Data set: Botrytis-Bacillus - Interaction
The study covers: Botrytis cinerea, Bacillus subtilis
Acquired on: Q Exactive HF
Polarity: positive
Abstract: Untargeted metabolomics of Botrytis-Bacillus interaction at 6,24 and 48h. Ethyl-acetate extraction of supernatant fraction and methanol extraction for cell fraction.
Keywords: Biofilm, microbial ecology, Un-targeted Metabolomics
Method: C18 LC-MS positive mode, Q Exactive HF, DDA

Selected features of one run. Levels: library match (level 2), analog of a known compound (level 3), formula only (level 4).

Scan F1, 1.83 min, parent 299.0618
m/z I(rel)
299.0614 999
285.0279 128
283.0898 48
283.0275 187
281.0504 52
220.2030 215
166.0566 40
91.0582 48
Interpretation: No annotation.

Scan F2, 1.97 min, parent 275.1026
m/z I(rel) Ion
258.0742 101
240.0649 64 C14H10NO3+ (H2O + NH3 lost)
202.0862 999 C12H12NO2+ (C2H3NO2 lost)
196.0728 46
188.0702 83 C11H10NO2+ (C3H5NO2 lost)
185.1073 65 C12H13N2+ (C2H2O4 lost)
184.0758 633 C12H10NO+ (C2H5NO3 lost)
168.0800 111 C12H10N+
159.0917 542 C10H11N2+
156.0799 124
130.0650 149 C9H8N+
118.0652 61 C8H8N+
74.0242 87 C2H4NO2+
65.9236 41
Interpretation: Formula C14H14N2O4 ([M+H]+), rings plus double bonds: 9. No structure assigned.

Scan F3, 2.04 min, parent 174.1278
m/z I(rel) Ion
174.1276 999 precursor
159.1046 65 C11H13N+•
145.0884 50 C10H11N+•
144.0814 37 C10H10N+ (C2H6 lost)
132.0806 214 C9H10N+ (C3H6 lost)
118.0654 101 C8H8N+ (C4H8 lost)
Interpretation: Level 2: 2,2,4-Trimethyl-1,2-dihydroquinoline | C12H15N | [M+H]+ | CC1=CC(C)(C)Nc2ccccc21. (Quinolines and derivatives)

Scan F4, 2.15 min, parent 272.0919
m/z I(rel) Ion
244.0965 840 C14H14NO3+ (CO lost)
226.0857 428 C14H12NO2+ (CH2O2 lost)
224.1075 102
224.0850 82
198.0914 999 C13H12NO+ (C2H2O3 lost)
196.0748 50
181.0646 180 C13H9O+ (C2H5NO3 lost)
141.0293 51
138.0546 57 C7H8NO2+
69.9780 48
Interpretation: Composition C15H14NO4+; not identified further. Class: Carboxylic acids and derivatives. (p = 0.99).
Ranked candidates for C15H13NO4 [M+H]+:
- O=Cc1ccc2n1C(Cc1ccc(O)cc1)C(=O)OC2: 10%
- none of these: 90%

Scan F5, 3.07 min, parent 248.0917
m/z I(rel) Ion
248.0917 999 precursor
225.0427 54
219.7698 138
206.0812 627 C11H12NO3+ (C2H2O lost)
153.9723 22
108.0810 50 C7H10N+
93.1215 31
Interpretation: Composition C13H14NO4+; not identified further. Possibly formed in the source. (p = 0.96)
